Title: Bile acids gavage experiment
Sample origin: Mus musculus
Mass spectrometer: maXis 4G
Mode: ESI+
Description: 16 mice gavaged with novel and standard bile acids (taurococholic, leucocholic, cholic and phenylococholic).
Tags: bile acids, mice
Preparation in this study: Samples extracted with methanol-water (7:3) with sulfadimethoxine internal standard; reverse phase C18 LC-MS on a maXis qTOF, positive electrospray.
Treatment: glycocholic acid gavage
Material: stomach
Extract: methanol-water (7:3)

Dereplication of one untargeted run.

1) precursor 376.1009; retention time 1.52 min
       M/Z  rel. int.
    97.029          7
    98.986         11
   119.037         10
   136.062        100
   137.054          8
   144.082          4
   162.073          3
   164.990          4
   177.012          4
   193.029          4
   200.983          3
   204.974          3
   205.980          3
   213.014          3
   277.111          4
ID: Ion C12H19N5O7P+, likely [M+H]+ of C12H18N5O7P; structure open. Likely class: Purine nucleotides.
Fragment ions: 97.029: C5H5O2+
Ranked candidates for C12H18N5O7P [M+H]+: 0.26 CCOP(=O)(O)OCC1OC(n2cnc3c(N)ncnc32)C(O)C1O; 0.74 other

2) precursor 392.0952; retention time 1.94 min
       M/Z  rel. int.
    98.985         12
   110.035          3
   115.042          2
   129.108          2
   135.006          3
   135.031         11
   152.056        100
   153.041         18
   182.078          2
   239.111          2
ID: Ion C12H19N5O8P+, likely [M+H]+ of C12H18N5O8P; structure open.
Fragment ions: 135.031: C5H3N4O+; 153.041: C5H5N4O2+
Ranked candidates for C12H18N5O8P [M+H]+: 0.05 CCOP(=O)(O)OCC1OC(n2cnc3c(=O)[nH]c(N)nc32)C(O)C1O (in silico); 0.04 CCOP(=O)(O)OC1C(CO)OC(n2cnc3c(=O)[nH]c(N)nc32)C1O; 0.03 CCC1(n2cnc3c(=O)[nH]c(N)nc32)OC(CO)C(OP(=O)(O)O)C1O; 0.88 other

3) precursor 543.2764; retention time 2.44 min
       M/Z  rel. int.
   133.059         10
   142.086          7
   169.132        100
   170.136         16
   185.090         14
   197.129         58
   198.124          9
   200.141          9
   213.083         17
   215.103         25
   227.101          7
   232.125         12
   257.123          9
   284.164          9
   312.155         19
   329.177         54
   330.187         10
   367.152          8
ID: Ion C23H39N6O9+, likely [M+H]+ of C23H38N6O9; structure open. Likely class: Polypeptides.
Fragment ions: 142.086: C7H12NO2+; 185.090: C6H11N5O2+•; 197.129: C10H17N2O2+; 198.124: C9H16N3O2+; 213.083: C4H13N4O6+; 232.125: C18H16+•; 257.123: C9H21O8+; 284.164: C18H22NO2+; 312.155: C14H22N3O5+; 329.177: C9H25N6O7+; 330.187: C11H28N3O8+
Ranked candidates for C23H38N6O9 [M+H]+: 0.10 CC(C)C(N)C(=O)NC(CC(=O)O)C(=O)N1CCCC1C(=O)NC(C(=O)NC(CC(N)=O)C(=O)O)C(C)C (in silico); 0.90 other

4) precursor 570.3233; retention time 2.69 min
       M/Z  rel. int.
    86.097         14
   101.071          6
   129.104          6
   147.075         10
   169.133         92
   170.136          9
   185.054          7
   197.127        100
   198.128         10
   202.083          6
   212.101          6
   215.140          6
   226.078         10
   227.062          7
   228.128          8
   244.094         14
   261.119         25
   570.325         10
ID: Ion C25H44N7O8+, likely [M+H]+ of C25H43N7O8; structure open. Likely class: Polypeptides.
Fragment ions: 86.097: C5H12N+; 101.071: C4H9N2O+; 169.133: C9H17N2O+; 202.083: C7H12N3O4+; 215.140: C10H19N2O3+; 227.062: C4H11N4O7+; 261.119: C9H17N4O5+; 570.325: C25H44N7O8+ precursor

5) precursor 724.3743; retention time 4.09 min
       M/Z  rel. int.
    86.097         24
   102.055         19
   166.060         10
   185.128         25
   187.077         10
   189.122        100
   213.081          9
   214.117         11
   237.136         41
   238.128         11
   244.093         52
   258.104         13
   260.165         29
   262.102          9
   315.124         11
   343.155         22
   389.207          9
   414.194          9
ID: C41H48F2N7O3+ fits the precursor and fragments; [M+H]+ of C41H47F2N7O3. Structure not assigned.
Fragment ions: 86.097: C5H12N+; 102.055: C4H8NO2+; 185.128: C9H17N2O2+; 187.077: C9H12FO3+; 213.081: C5H11F2N4O3+; 237.136: C8H18FN4O3+; 238.128: C13H16F2N2+•; 244.093: C15H12F2N+

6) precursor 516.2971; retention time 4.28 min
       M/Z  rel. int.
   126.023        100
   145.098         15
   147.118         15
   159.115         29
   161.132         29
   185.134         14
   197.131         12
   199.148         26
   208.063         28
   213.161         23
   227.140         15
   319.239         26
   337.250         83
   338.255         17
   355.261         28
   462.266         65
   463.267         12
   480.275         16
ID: [M+H]+ of taurohyocholic acid (C26H45NO7S); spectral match. CC12CCC(O)CC1C(O)C(O)C1C3CCC(C(C)CCC(=O)NCCS(=O)(=O)O)C3(C)CCC12. Belongs to Lipids and lipid-like molecules > Steroids and steroid derivatives.
Fragment ions: 126.023: C2H8NO3S+; 147.118: C11H15+; 161.132: C12H17+; 199.148: C15H19+; 208.063: C7H14NO4S+ (*C(C)CCC(=O)NCCS(=O)(=O)O); 462.266: C26H40NO4S+

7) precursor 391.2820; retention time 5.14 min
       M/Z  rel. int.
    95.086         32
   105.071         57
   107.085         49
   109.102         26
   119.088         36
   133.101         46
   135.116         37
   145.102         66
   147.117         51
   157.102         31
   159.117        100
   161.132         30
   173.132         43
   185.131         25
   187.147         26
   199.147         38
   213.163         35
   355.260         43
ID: Ion formula C24H39O4+; adduct and structure open. Likely class: Steroids and steroid derivatives.
Fragment ions: 95.086: C7H11+; 105.071: C8H9+; 107.085: C8H11+; 133.101: C10H13+; 135.116: C10H15+; 145.102: C11H13+; 147.117: C11H15+; 157.102: C12H13+; 159.117: C12H15+; 161.132: C12H17+; 173.132: C13H17+; 213.163: C16H21+

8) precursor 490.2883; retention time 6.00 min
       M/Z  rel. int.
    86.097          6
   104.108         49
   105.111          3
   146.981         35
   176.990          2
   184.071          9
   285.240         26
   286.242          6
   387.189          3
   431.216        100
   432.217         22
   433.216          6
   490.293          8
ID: [M+Na]+ of LPC 14:0, C22H46NO7P.
Fragment ions: 86.097: C5H12N+; 146.981: C2H5NaO4P+; 431.216: C19H37NaO7P+; 490.293: C22H46NNaO7P+ precursor

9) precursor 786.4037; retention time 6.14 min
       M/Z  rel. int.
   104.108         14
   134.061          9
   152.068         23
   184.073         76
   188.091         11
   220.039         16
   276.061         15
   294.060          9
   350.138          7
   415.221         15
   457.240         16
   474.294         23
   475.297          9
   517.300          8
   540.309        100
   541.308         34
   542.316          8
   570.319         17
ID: Unassigned.

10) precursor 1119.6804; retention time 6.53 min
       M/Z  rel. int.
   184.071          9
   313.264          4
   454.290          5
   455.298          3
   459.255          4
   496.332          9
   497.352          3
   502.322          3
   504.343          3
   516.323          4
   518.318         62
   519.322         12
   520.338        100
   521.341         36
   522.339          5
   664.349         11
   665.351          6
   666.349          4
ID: No confident match or formula.

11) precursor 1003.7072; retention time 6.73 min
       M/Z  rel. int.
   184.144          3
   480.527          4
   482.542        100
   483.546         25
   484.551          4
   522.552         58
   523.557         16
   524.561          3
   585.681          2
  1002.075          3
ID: No annotation.

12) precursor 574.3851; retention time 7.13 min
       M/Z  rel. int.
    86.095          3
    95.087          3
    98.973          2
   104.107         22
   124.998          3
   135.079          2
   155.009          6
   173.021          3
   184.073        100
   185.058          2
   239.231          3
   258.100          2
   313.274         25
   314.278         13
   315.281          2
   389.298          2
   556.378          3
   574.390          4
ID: [M+H]+ of LPC 22:3, C30H56NO7P (rule-based lipid annotation).
Fragment ions: 104.107: C5H14NO+; 313.274: C19H37O3+; 574.390: C30H57NO7P+ precursor

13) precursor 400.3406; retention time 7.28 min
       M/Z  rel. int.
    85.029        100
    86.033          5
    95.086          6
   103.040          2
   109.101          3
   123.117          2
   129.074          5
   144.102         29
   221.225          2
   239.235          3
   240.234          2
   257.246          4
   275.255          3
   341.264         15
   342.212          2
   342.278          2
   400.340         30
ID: Ion formula C23H46NO4+; adduct and structure open. Likely class: Fatty Acyls.
Fragment ions: 85.029: C4H5O2+; 95.086: C7H11+; 144.102: C7H14NO2+; 257.246: C16H33O2+; 400.340: C23H46NO4+ precursor

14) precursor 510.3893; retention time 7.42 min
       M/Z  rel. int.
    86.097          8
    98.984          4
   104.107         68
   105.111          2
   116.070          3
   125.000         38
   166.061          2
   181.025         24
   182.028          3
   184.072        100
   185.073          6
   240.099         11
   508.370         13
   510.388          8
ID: [M+H]+ of C26H56NO6P. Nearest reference: LPC O-18:0; the fit is partial. Compound class: ether lysophosphatidylcholine.
Fragment ions: 104.107: C5H14NO+; 125.000: C2H6O4P+; 240.099: C8H19NO5P+; 510.388: C26H57NO6P+ precursor

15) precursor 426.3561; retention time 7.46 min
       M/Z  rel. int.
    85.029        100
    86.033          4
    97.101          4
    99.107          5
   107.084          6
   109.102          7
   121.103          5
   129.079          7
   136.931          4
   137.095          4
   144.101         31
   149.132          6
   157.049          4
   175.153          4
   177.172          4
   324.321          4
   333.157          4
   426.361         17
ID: Ion formula C25H48NO4+; adduct and structure open. Likely class: Fatty Acyls.
Fragment ions: 85.029: C4H5O2+; 109.102: C8H13+; 144.101: C7H14NO2+; 149.132: C11H17+; 426.361: C25H48NO4+ precursor

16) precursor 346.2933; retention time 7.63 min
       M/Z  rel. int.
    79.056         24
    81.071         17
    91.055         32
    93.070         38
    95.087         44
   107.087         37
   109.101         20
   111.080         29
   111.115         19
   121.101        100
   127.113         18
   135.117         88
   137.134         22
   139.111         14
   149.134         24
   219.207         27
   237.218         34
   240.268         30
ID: Ion formula C19H40NO4+; adduct and structure open. Likely class: Glycerolipids.
Fragment ions: 91.055: C7H7+; 93.070: C7H9+; 109.101: C8H13+; 111.080: C7H11O+; 121.101: C9H13+; 127.113: C8H15O+; 135.117: C10H15+; 137.134: C10H17+; 139.111: C9H15O+; 240.268: C16H34N+

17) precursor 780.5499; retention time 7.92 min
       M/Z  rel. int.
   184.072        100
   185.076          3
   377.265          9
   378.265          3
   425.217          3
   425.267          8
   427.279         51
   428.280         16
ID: [M+H]+ of PC 36:5, C44H78NO8P (rule-based lipid annotation).

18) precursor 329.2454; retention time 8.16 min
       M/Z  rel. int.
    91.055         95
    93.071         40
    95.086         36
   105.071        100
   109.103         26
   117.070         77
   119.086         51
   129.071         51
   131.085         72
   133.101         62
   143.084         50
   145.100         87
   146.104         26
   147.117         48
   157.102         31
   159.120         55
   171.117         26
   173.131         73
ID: Ion formula C22H33O2+; adduct and structure open.
Fragment ions: 91.055: C7H7+; 93.071: C7H9+; 95.086: C7H11+; 105.071: C8H9+; 117.070: C9H9+; 119.086: C9H11+; 131.085: C10H11+; 133.101: C10H13+; 147.117: C11H15+; 171.117: C13H15+

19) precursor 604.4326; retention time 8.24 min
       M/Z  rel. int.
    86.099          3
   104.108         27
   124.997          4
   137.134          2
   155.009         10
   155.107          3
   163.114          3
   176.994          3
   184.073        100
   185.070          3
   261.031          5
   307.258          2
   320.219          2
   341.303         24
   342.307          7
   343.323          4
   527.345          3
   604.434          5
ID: lysophosphatidylcholine; LPC 24:2; C32H62NO7P; [M+H]+. Double-bond position and branching are not determined.
Fragment ions: 104.108: C5H14NO+; 604.434: C32H63NO7P+ precursor

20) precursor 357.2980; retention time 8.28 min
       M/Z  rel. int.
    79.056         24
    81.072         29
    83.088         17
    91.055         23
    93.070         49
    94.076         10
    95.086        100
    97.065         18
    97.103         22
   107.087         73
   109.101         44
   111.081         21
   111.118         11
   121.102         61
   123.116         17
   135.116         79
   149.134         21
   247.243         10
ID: Ion C21H41O4+, likely [M+H]+ of C21H40O4; structure open. Likely class: Glycerolipids.
Fragment ions: 91.055: C7H7+; 93.070: C7H9+; 95.086: C7H11+; 97.065: C6H9O+; 109.101: C8H13+; 111.081: C7H11O+; 121.102: C9H13+; 135.116: C10H15+; 247.243: C18H31+

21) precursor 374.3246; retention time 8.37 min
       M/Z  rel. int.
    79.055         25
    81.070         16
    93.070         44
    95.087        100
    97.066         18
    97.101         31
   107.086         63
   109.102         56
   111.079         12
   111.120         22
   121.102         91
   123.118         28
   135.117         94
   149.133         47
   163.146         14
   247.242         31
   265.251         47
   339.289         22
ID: [M+NH4]+ of MG 18:1, C21H40O4; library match, given at the level the spectrum supports. Belongs to monoacylglycerol.
Fragment ions: 79.055: C6H7+; 81.070: C6H9+; 93.070: C7H9+; 95.087: C7H11+; 97.101: C7H13+; 107.086: C8H11+; 109.102: C8H13+; 121.102: C9H13+; 123.118: C9H15+; 135.117: C10H15+; 149.133: C11H17+; 247.242: C18H31+; 339.289: C21H39O3+

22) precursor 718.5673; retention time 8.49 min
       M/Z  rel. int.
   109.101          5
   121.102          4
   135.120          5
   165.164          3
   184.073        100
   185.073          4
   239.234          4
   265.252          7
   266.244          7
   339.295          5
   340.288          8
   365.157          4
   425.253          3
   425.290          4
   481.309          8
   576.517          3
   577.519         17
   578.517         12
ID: Ion C40H81NO7P+, likely [M+H]+ of C40H80NO7P; structure open. Likely class: Glycerophospholipids.
Fragment ions: 109.101: C8H13+; 265.252: C18H33O+; 577.519: C37H69O4+; 578.517: C36H68NO4+

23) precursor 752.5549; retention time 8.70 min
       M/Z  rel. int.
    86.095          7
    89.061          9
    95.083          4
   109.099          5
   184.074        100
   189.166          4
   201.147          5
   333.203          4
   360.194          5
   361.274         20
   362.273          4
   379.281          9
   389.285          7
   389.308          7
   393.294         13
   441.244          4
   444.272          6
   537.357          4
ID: Ion formula C43H79NO7P+; adduct and structure open. Likely class: Glycerophospholipids.
Fragment ions: 360.194: C17H31NO5P+; 361.274: C23H37O3+; 389.285: C28H37O+

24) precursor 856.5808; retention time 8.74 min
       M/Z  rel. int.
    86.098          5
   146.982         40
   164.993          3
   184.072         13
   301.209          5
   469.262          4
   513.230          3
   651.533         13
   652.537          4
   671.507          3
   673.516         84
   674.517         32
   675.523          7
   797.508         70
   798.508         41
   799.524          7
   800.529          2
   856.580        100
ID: Ion C48H84NNaO8P+, likely [M+Na]+ of C48H84NO8P; structure open. Likely class: Glycerophospholipids.
Fragment ions: 146.982: C2H5NaO4P+; 797.508: C45H75NaO8P+; 798.508: C44H74NNaO8P+; 799.524: C45H77NaO8P+; 856.580: C48H84NNaO8P+ precursor

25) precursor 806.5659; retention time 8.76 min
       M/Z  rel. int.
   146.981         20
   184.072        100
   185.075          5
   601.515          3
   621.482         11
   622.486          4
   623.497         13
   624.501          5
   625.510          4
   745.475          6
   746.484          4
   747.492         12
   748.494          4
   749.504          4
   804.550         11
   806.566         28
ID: Ion formula C46H81NO8P+; adduct and structure open. Likely class: Glycerophospholipids.
Fragment ions: 621.482: C34H70O7P+; 806.566: C46H81NO8P+ precursor

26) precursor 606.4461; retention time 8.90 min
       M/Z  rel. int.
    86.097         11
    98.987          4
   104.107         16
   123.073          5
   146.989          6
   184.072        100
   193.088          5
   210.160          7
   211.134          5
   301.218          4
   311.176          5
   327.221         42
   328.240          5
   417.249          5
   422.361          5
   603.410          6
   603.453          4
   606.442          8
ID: LPC 24:1, C32H64NO7P, [M+H]+; lysophosphatidylcholine by its class-specific fragments.
Fragment ions: 86.097: C5H12N+; 104.107: C5H14NO+; 211.134: C12H19O3+; 301.218: C20H29O2+; 311.176: C17H28O3P+; 327.221: C21H29NO2+•

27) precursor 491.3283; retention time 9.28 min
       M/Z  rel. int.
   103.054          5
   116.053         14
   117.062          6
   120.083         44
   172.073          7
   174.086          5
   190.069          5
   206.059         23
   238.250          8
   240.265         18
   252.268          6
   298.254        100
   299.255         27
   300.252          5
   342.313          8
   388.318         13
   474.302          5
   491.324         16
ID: Ion C28H47N2O3S+, likely [M+H]+ of C28H46N2O3S; structure open. Likely class: Carboxylic acids and derivatives.
Fragment ions: 103.054: C8H7+; 116.053: C5H10NS+; 190.069: C11H12NS+; 206.059: C14H8NO+; 252.268: C17H34N+; 298.254: C21H32N+; 300.252: C17H34NO3+; 388.318: C26H44S+•; 474.302: C28H44NO3S+
Ranked candidates for C28H46N2O3S [M+H]+: 0.19 CCCCCCCCCCCCCCCC1NC(C(=O)NC(Cc2ccccc2)C(=O)O)CS1 (in silico); 0.81 other

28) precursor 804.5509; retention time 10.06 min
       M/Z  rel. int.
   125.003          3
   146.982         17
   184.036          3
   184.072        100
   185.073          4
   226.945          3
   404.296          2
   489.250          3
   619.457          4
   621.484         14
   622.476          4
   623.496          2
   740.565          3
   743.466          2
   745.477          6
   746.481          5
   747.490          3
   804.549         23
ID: Ion formula C46H79NO8P+; adduct and structure open. Likely class: Glycerophospholipids.
Fragment ions: 621.484: C34H70O7P+; 745.477: C43H70O8P+; 746.481: C42H69NO8P+; 804.549: C46H79NO8P+ precursor

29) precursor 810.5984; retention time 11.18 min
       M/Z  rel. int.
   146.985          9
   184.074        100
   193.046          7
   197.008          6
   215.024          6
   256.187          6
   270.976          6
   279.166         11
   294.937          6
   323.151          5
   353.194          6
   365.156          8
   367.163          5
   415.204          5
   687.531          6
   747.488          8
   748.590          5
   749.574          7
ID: [M+H]+ of PC 38:4, C46H84NO8P.
Fragment ions: 146.985: C4H4O4P+; 687.531: C39H76O7P+
